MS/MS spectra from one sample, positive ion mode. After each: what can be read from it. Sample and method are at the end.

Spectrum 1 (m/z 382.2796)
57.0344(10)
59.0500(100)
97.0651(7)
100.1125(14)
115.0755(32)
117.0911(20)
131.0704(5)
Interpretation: Peaks explained: 131.0704 C6H11O3+, 117.0911 C6H13O2+, 115.0755 C6H11O2+, 97.0651 C6H9O+, 59.0500 C3H7O+, 57.0344 C3H5O+. Likely formula C18H36O7 ([M+NH4]+, ion C18H40NO7+). Class: Organooxygen compounds. Retention time: 7.4 min.

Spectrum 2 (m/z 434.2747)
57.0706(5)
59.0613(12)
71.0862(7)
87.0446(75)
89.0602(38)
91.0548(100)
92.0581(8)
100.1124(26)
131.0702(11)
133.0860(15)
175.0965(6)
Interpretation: Assigned ions: 133.0860 C6H13O3+, 131.0702 C6H11O3+, 91.0548 C7H7+, 89.0602 C4H9O2+, 87.0446 C4H7O2+, 71.0862 C5H11+. The ion is C21H40NO8+. Retention time: 7.5 min.

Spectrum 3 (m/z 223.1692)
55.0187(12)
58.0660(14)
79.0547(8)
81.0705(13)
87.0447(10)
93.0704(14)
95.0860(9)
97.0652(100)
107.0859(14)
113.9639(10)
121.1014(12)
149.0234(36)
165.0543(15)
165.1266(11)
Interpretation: Fragment formulas: 97.0652 C6H9O+, 93.0704 C7H9+. Likely formula C14H22O2 ([M+H]+, ion C14H23O2+). Retention time: 7.6 min.

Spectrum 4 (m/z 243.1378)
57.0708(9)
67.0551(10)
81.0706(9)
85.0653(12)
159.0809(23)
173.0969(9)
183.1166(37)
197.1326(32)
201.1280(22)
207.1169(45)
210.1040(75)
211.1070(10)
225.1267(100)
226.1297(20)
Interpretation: Main product ions: 225.1267 C16H17O+, 207.1169 C16H15+, 201.1280 C14H17O+, 197.1326 C15H17+, 183.1166 C14H15+, 159.0809 C11H11O+. The ion is C16H19O2+. Retention time: 7.6 min.

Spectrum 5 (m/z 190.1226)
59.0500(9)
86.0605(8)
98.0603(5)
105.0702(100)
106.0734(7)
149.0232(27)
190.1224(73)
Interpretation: Assigned ions: 105.0702 C8H9+, 98.0603 C5H8NO+, 86.0605 C4H8NO+, 59.0500 C3H7O+. The ion is C12H16NO+. Retention time: 7.3 min.

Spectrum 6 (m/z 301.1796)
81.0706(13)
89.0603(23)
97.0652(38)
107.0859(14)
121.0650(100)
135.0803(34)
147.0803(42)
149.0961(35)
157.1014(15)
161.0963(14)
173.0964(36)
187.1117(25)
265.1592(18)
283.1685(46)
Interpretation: Main product ions: 283.1685 C19H23O2+, 147.0803 C10H11O+, 121.0650 C8H9O+. Likely formula C19H24O3 ([M+H]+, ion C19H25O3+). Class: Steroids and steroid derivatives. Retention time: 7.3 min.
Structure candidates for C19H24O3 [M+H]+, most likely first: 14% CC12C=CC(=O)C=C1CCC1C2C(O)CC2(C)C(=O)CCC12 | 4% CC12C=CC(=O)CC1=CC(O)C1C2CCC2(C)C(=O)CCC12 | 3% CC12C=CC(=O)C=C1CCC1C2CC(O)C2(C)C(=O)CCC12 | 3% 14-Hydroxyandrosta-1,4-diene-3,17-dione, CC12C=CC(=O)C=C1CCC1C2CCC2(C)C(=O)CCC12O | 76% other

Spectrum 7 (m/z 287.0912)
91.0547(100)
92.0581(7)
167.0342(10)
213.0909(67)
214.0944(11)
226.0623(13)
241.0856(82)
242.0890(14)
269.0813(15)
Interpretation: Fragments: 269.0813 C16H13O4+, 241.0856 C15H13O3+, 213.0909 C14H13O2+, 91.0547 C7H7+. Likely formula C16H14O5 ([M+H]+, ion C16H15O5+). Retention time: 7.3 min.

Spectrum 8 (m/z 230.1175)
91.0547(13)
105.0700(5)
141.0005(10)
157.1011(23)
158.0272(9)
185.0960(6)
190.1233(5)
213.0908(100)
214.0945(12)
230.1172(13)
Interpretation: Main product ions: 213.0908 C14H13O2+, 185.0960 C13H13O+, 157.1011 C12H13+, 105.0700 C8H9+, 91.0547 C7H7+. The ion is C14H16NO2+. Retention time: 7.3 min.

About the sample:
Species named by the depositors: Water
Preparation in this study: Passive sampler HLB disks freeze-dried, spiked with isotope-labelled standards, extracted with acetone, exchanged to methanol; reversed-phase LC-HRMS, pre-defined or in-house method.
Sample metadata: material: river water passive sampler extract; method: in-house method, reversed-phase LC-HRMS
Keywords: Network
MassIVE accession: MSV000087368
